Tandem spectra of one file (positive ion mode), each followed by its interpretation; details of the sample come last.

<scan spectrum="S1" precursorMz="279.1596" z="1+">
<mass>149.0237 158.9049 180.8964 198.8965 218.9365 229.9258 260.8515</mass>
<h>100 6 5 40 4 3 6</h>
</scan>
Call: C16H23O4+; most likely C16H22O4 as [M+H]+. No structure assigned. Likely class: Benzene and substituted derivatives. RT 2.1 min.
Fragment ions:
- 149.0237 = C8H5O3+
Candidates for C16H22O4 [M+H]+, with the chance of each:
- Dibutyl phthalate, CCCCOC(=O)c1ccccc1C(=O)OCCCC (0.35)
- Diisobutyl phthalate, CC(C)COC(=O)c1ccccc1C(=O)OCC(C)C (0.06)
- Octyl hydrogen phthalate, CCCCCCCCOC(=O)c1ccccc1C(=O)O (0.04)
- 2-Methyl butyl propyl phthalate, CCCOC(=O)c1ccccc1C(=O)OCC(C)CC (0.03)
- other (0.52)

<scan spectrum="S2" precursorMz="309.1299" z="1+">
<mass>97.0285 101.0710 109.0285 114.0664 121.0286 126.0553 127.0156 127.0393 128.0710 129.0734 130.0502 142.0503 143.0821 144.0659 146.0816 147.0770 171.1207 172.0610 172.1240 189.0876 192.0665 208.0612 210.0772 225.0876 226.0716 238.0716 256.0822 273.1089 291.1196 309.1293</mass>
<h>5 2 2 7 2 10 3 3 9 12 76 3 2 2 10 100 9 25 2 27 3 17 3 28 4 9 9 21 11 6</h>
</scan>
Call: C11H21N2O8+; most likely C11H20N2O8 as [M+H]+. No structure assigned. Likely class: Carboxylic acids and derivatives. RT 2.2 min.
Fragment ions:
- 309.1293 = C11H21N2O8+ (precursor)
- 291.1196 = C11H19N2O7+
- 273.1089 = C11H17N2O6+
- 256.0822 = C11H14NO6+
- 238.0716 = C11H12NO5+
- 226.0716 = C10H12NO5+
- 225.0876 = C10H13N2O4+
- 208.0612 = C10H10NO4+
- 189.0876 = C7H13N2O4+
- 172.0610 = C7H10NO4+
- 147.0770 = C5H11N2O3+
- 146.0816 = C6H12NO3+
- 130.0502 = C5H8NO3+
- 128.0710 = C6H10NO2+
- 126.0553 = C6H8NO2+
- 97.0285 = C5H5O2+
Candidates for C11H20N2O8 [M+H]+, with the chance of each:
- NC(=O)CCC(NCC1(O)OCC(O)C(O)C1O)C(=O)O (0.12)
- NC(=O)CCC(NCC(=O)C(O)C(O)C(O)CO)C(=O)O (0.10)
- NC(=O)CCC(NC(C=O)C(O)C(O)C(O)CO)C(=O)O (in silico) (0.09)
- NC(=O)CCC(NC1OC(CO)C(O)C(O)C1O)C(=O)O (0.05)
- other (0.64)

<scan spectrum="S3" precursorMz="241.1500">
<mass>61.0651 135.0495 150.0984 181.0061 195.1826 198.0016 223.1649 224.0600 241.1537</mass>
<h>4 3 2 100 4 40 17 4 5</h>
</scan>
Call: Not annotated. RT 2.4 min.

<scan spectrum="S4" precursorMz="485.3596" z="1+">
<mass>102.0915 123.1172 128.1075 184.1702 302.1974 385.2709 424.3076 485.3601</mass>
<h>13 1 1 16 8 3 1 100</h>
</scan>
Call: C26H49N2O6+; most likely C26H48N2O6 as [M+H]+. No structure assigned. Likely class: Piperidines. RT 3.3 min.
Fragment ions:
- 485.3601 = C26H49N2O6+ (precursor)
- 385.2709 = C20H37N2O5+
- 302.1974 = C15H28NO5+
- 184.1702 = C11H22NO+
- 128.1075 = C7H14NO+
- 123.1172 = C9H15+
- 102.0915 = C5H12NO+
Candidates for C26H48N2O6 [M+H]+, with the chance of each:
- CC1(C)CC(OC(=O)CCC(=O)OC2CC(C)(C)N(CCO)C(C)(C)C2)CC(C)(C)N1CCO (0.49)
- CCON1C(C)(C)CC(OC(=O)CCC(=O)OC2CC(C)(C)N(OCC)C(C)(C)C2)CC1(C)C (0.05)
- other (0.46)

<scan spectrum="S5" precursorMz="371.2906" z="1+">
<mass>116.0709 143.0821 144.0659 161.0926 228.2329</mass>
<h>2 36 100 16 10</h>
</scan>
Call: C20H39N2O4+; most likely C20H38N2O4 as [M+H]+. No structure assigned. Likely class: Carboxylic acids and derivatives. RT 6.9 min.
Fragment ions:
- 228.2329 = C14H30NO+
- 161.0926 = C6H13N2O3+
- 144.0659 = C6H10NO3+
- 143.0821 = C6H11N2O2+
Candidates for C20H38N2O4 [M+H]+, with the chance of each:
- CCCCCCCCCCCCCC(=O)NC(CCC(N)=O)C(=O)OC (in silico) (0.23)
- other (0.77)

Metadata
Organism or sample type: Homo sapiens
Instrument: LTQ Velos ETD
Material: cerebrospinal fluid
Clinical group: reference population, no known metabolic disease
Method: LC-MS/MS lipidomics, positive mode
Title: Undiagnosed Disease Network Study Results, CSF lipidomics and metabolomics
